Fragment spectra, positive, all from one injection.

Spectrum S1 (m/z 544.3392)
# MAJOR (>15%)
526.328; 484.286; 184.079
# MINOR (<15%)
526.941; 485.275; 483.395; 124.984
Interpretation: Ion formula C28H51NO7P+; adduct and structure open. Class: Glycerophospholipids. Observed at 400 s.

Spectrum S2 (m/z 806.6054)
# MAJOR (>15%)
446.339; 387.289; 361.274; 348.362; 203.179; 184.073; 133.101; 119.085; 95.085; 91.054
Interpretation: Ion formula C47H85NO7P+; adduct and structure open. Observed at 1384 s.

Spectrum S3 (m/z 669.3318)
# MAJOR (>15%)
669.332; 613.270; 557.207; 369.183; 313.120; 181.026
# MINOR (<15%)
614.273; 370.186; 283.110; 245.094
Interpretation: C36H42FN8O4+ fits the precursor and fragments; [M+H]+ of C36H41FN8O4. Structure not assigned. Observed at 532 s.

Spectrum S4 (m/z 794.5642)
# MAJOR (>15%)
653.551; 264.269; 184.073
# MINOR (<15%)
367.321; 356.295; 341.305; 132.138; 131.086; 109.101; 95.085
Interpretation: Ion formula C45H81NO8P+; adduct and structure open. Class: Glycerophospholipids. Observed at 1272 s.

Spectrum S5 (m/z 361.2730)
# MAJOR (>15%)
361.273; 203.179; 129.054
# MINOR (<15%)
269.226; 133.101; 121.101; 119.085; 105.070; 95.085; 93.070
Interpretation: Ion formula C23H37O3+; adduct and structure open. Observed at 322 s.

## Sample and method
Source: Homo sapiens
MS platform: LTQ Velos ETD
This injection: material: blood plasma; method: LC-MS/MS lipidomics positive mode; clinical group: reference population, no known metabolic disease
Dataset: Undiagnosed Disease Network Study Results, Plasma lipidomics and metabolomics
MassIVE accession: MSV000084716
